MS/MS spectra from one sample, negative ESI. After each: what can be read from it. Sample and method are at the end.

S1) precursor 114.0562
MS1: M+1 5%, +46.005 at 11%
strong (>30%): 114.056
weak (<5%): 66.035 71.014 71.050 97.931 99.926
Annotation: Composition C5H8NO2-; not identified further. RT = 1.1 min Collision energy 40.
Peak assignments: 114.056: C5H8NO2- (precursor) | 71.050: C4H7O- (loss of HNCO) | 71.014: C3H3O2- (loss of C2H5N) | 66.035: C4H4N- (loss of CH4O2)

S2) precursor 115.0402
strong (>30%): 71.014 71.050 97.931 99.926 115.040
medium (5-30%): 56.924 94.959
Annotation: Composition C5H7O3-; not identified further. RT = 1.3 min Collision energy 40.
Peak assignments: 115.040: C5H7O3- (precursor) | 71.050: C4H7O- (loss of CO2) | 71.014: C3H3O2- (loss of C2H4O)

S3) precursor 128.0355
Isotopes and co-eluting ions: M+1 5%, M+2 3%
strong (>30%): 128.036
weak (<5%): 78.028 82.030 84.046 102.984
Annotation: Composition C5H6NO3-; not identified further. RT = 1.6 min Collision energy 40.
Peak assignments: 128.036: C5H6NO3- (precursor) | 84.046: C4H6NO- (loss of CO2) | 82.030: C4H4NO- (loss of CH2O2)

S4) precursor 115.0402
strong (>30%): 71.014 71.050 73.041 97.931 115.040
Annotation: Composition C5H7O3-; not identified further. RT = 2.1 min Collision energy 40.
Peak assignments: 115.040: C5H7O3- (precursor) | 71.050: C4H7O- (loss of CO2) | 71.014: C3H3O2- (loss of C2H4O)

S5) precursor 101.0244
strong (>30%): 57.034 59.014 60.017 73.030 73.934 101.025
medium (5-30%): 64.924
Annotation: Composition C4H5O3-; not identified further. RT = 2.2 min Collision energy 40.
Peak assignments: 101.025: C4H5O3- (precursor) | 73.030: C3H5O2- (loss of CO) | 59.014: C2H3O2- (loss of C2H2O) | 57.034: C3H5O- (loss of CO2)

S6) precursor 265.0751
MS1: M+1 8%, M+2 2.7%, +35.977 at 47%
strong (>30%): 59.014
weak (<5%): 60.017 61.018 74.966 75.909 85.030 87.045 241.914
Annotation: No annotation. RT = 2.4 min Collision energy 40.

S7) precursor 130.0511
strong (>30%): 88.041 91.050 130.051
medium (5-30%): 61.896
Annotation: Composition C5H8NO3-; not identified further. RT = 2.6 min Collision energy 40.
Peak assignments: 130.051: C5H8NO3- (precursor) | 88.041: C3H6NO2- (loss of C2H2O)

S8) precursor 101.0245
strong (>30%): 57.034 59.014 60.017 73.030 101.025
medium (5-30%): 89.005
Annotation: Composition C4H5O3-; not identified further. RT = 3.2 min Collision energy 40.
Peak assignments: 101.025: C4H5O3- (precursor) | 73.030: C3H5O2- (loss of CO) | 59.014: C2H3O2- (loss of C2H2O) | 57.034: C3H5O- (loss of CO2)

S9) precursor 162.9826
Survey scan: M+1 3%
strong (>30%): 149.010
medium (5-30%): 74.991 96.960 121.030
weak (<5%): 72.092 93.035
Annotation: Not annotated. RT = 3.2 min Collision energy 40.

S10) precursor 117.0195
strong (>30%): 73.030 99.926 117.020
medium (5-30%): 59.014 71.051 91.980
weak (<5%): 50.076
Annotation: Composition C4H5O4-; not identified further. RT = 3.5 min Collision energy 40.
Peak assignments: 117.020: C4H5O4- (precursor) | 73.030: C3H5O2- (loss of CO2) | 59.014: C2H3O2- (loss of C2H2O2)

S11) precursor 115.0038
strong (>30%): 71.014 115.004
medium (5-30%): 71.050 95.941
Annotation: Composition C4H3O4-; not identified further. RT = 3.6 min Collision energy 40.
Peak assignments: 115.004: C4H3O4- (precursor) | 71.014: C3H3O2- (loss of CO2)

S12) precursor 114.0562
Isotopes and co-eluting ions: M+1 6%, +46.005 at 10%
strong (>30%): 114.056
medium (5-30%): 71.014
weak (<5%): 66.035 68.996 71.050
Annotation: Ion C5H8NO2-, likely [M-H]- of C5H9NO2; structure open. RT = 3.7 min Collision energy 40.
Chance of each structure for C5H9NO2 [M-H]-: 0.07 3-aminocyclobutane-1-carboxylic acid, NC1CC(C(=O)O)C1 | 0.05 4-methylazetidine-2-carboxylic acid, CC1CC(C(=O)O)N1 | 0.04 1-methylazetidine-2-carboxylic acid, CN1CCC1C(=O)O | 0.04 2-aminocyclobutane-1-carboxylic acid, NC1CCC1C(=O)O | 0.80 none of these
Peak assignments: 114.056: C5H8NO2- (precursor) | 71.050: C4H7O- (loss of HNCO) | 71.014: C3H3O2- (loss of C2H5N) | 66.035: C4H4N- (loss of CH4O2)

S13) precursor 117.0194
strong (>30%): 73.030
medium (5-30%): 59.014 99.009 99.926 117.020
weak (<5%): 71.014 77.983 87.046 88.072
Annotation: Composition C4H5O4-; not identified further. RT = 4.7 min Collision energy 40.
Peak assignments: 117.020: C4H5O4- (precursor) | 99.009: C4H3O3- (loss of H2O) | 73.030: C3H5O2- (loss of CO2) | 59.014: C2H3O2- (loss of C2H2O2)

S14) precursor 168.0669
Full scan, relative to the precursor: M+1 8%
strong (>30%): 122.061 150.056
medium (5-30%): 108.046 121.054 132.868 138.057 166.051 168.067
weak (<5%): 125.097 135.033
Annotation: C8H11NO3, seen as [M-H]-. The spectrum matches pyridoxine, Cc1ncc(CO)c(CO)c1O (MSI level 2). Class: Organoheterocyclic compounds / Pyridines and derivatives. RT = 5.1 min Collision energy 40.
Peak assignments: 168.067: C8H10NO3- (precursor) | 150.056: C8H8NO2- (loss of H2O) | 138.057: C7H8NO2- (loss of CH2O) | 122.061: C7H8NO- (loss of CH2O2) | 108.046: C6H6NO- (loss of C2H4O2)

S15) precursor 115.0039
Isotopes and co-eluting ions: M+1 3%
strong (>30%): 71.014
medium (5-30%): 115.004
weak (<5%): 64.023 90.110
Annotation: Composition C4H3O4-; not identified further. RT = 5.2 min Collision energy 40.
Peak assignments: 115.004: C4H3O4- (precursor) | 71.014: C3H3O2- (loss of CO2)

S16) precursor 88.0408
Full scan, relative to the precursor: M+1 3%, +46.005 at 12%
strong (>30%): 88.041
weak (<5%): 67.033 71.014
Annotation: Composition C3H6NO2-; not identified further. RT = 5.2 min Collision energy 40.
Chance of each structure for C3H7NO2 [M-H]-: 0.10 Alanine, CC(N)C(=O)O | 0.09 Lactamide, CC(O)C(N)=O | 0.81 none of these
Peak assignments: 88.041: C3H6NO2- (precursor) | 71.014: C3H3O2- (loss of NH3)

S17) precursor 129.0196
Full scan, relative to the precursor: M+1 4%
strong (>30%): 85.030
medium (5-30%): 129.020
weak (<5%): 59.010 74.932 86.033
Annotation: Ion C5H5O4-, likely [M-H]- of C5H6O4; structure open. RT = 5.3 min Collision energy 40.
Chance of each structure for C5H6O4 [M-H]-: 0.34 Itaconic acid, C=C(CC(=O)O)C(=O)O | 0.03 2-(4-oxooxetan-2-yl)acetic acid, O=C(O)CC1CC(=O)O1 | 0.63 none of these
Peak assignments: 129.020: C5H5O4- (precursor) | 85.030: C4H5O2- (loss of CO2)

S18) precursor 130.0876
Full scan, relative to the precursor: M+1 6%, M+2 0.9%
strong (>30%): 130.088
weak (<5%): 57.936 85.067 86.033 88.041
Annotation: Composition C6H12NO2-; not identified further. RT = 5.4 min Collision energy 40.
Peak assignments: 130.088: C6H12NO2- (precursor) | 88.041: C3H6NO2- (loss of C3H6) | 85.067: C5H9O- (loss of CH3NO)

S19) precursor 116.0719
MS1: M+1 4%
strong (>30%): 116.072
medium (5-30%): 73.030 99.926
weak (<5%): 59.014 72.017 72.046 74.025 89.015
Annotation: Composition C5H10NO2-; not identified further. Class: Carboxylic acids and derivatives. RT = 5.6 min Collision energy 40.
Peak assignments: 116.072: C5H10NO2- (precursor) | 74.025: C2H4NO2- (loss of C3H6) | 73.030: C3H5O2- (loss of C2H5N) | 72.046: C3H6NO- (loss of C2H4O) | 59.014: C2H3O2- (loss of C3H7N)

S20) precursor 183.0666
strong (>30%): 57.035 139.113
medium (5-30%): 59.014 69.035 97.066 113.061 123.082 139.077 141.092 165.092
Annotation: Composition C9H11O4-; not identified further. RT = 5.7 min Collision energy 40.
Peak assignments: 139.077: C8H11O2- (loss of CO2) | 113.061: C6H9O2- (loss of C3H2O2) | 97.066: C6H9O- (loss of C3H2O3) | 69.035: C4H5O- (loss of C5H6O3) | 59.014: C2H3O2- (loss of C7H8O2) | 57.035: C3H5O- (loss of C6H6O3)

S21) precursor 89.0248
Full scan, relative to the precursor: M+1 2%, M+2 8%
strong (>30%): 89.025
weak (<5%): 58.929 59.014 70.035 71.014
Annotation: Ion C3H5O3-, likely [M-H]- of C3H6O3; structure open. RT = 5.7 min Collision energy 40.
Chance of each structure for C3H6O3 [M-H]-: 0.40 Glyceraldehyde, O=CC(O)CO | 0.05 3-(hydroxymethyl)oxiran-2-ol, OCC1OC1O | 0.04 2-(hydroxymethyl)oxiran-2-ol, OCC1(O)CO1 | 0.51 none of these
Peak assignments: 89.025: C3H5O3- (precursor) | 71.014: C3H3O2- (loss of H2O) | 59.014: C2H3O2- (loss of CH2O)

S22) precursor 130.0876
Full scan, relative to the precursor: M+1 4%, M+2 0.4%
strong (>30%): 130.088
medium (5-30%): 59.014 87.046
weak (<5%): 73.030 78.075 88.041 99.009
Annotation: Composition C6H12NO2-; not identified further. RT = 6.4 min Collision energy 40.
Peak assignments: 130.088: C6H12NO2- (precursor) | 88.041: C3H6NO2- (loss of C3H6) | 87.046: C4H7O2- (loss of C2H5N) | 73.030: C3H5O2- (loss of C3H7N) | 59.014: C2H3O2- (loss of C4H9N)

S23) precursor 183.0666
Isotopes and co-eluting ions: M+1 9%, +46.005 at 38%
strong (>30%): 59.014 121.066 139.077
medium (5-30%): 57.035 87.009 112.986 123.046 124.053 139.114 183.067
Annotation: Composition C9H11O4-; not identified further. RT = 6.4 min Collision energy 40.
Peak assignments: 183.067: C9H11O4- (precursor) | 139.077: C8H11O2- (loss of CO2) | 124.053: C7H8O2-• | 123.046: C7H7O2- (loss of C2H4O2) | 121.066: C8H9O- (loss of CH2O3) | 87.009: C3H3O3- (loss of C6H8O) | 59.014: C2H3O2- (loss of C7H8O2) | 57.035: C3H5O- (loss of C6H6O3)

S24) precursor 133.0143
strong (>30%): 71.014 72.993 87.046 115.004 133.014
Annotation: Composition C4H5O5-; not identified further. RT = 7.8 min Collision energy 40.
Peak assignments: 133.014: C4H5O5- (precursor) | 115.004: C4H3O4- (loss of H2O) | 72.993: C2HO3- (loss of C2H4O2) | 71.014: C3H3O2- (loss of CH2O3)

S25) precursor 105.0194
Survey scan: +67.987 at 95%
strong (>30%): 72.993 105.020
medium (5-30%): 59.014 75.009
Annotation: Composition C3H5O4-; not identified further. RT = 7.8 min Collision energy 40.
Peak assignments: 105.020: C3H5O4- (precursor) | 75.009: C2H3O3- (loss of CH2O) | 72.993: C2HO3- (loss of CH4O) | 59.014: C2H3O2- (loss of CH2O2)

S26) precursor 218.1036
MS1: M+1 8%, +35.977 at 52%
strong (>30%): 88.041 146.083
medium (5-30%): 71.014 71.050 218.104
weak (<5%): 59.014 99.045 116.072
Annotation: C9H17NO5, seen as [M-H]-. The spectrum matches pantothenic acid, CC(C)(CO)C(O)C(=O)NCCC(=O)O (MSI level 2). Stereochemistry is not determined. Compound class: Organic oxygen compounds / Organooxygen compounds. RT = 8.0 min Collision energy 40.
Peak assignments: 218.104: C9H16NO5- (precursor) | 146.083: C6H12NO3- (*NC(=O)C(O)C(C)(C)CO) | 116.072: C5H10NO2- (loss of C4H6O3) | 99.045: C5H7O2- (loss of C4H9NO3) | 88.041: C3H6NO2- (loss of C6H10O3) | 71.050: C4H7O- (*C(C)(C)CO) | 71.014: C3H3O2- (loss of C6H13NO3) | 59.014: C2H3O2- acetate or sugar cross-ring ion

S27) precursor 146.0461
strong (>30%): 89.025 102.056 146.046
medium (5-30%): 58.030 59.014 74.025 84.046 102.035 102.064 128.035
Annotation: Ion C5H8NO4-, likely [M-H]- of C5H9NO4; structure open. Class: Carboxylic acids and derivatives. RT = 8.0 min Collision energy 40.
Peak assignments: 146.046: C5H8NO4- (precursor) | 128.035: C5H6NO3- (loss of H2O) | 102.056: C4H8NO2- (loss of CO2) | 89.025: C3H5O3- (loss of C2H3NO) | 84.046: C4H6NO- (loss of CH2O3) | 74.025: C2H4NO2- (loss of C3H4O2) | 59.014: C2H3O2- (loss of C3H5NO2) | 58.030: C2H4NO- (loss of C3H4O3)

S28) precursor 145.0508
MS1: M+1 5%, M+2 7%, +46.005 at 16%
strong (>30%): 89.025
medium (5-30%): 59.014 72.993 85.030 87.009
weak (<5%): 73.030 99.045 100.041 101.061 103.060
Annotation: Composition C6H9O4-; not identified further. RT = 8.0 min Collision energy 40.
Peak assignments: 89.025: C3H5O3- (loss of C3H4O) | 87.009: C3H3O3- (loss of C3H6O) | 85.030: C4H5O2- (loss of C2H4O2) | 72.993: C2HO3- (loss of C4H8O) | 59.014: C2H3O2- (loss of C4H6O2)

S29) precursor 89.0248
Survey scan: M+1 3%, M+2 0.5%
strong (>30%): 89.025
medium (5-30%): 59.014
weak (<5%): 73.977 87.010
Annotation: Composition C3H5O3-; not identified further. May be an in-source fragment. RT = 8.3 min Collision energy 40.
Peak assignments: 89.025: C3H5O3- (precursor) | 59.014: C2H3O2- (loss of CH2O)

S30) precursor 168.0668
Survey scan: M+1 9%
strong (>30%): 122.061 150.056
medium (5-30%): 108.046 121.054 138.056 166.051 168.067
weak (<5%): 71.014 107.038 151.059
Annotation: C8H11NO3, seen as [M-H]-. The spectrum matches pyridoxine, n1cc(CO)c(CO)c(O)c1C (MSI level 2). (Pyridines and derivatives). RT = 8.6 min Collision energy 40.
Peak assignments: 168.067: C8H10NO3- (precursor) | 150.056: C8H8NO2- (loss of H2O) | 138.056: C7H8NO2- (loss of CH2O) | 122.061: C7H8NO- (loss of CH2O2) | 108.046: C6H6NO- (loss of C2H4O2)

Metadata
Source: Mus musculus
MS platform: Thermo Q Exactive Plus Orbitrap
Preparation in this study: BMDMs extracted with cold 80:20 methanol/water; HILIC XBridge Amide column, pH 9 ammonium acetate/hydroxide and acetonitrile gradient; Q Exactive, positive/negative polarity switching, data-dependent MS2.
Genotype: wild type
Treatment: IL-4
Time: 16 hours
Dose: 20 ng/mL
Material: bone marrow-derived macrophages
Title: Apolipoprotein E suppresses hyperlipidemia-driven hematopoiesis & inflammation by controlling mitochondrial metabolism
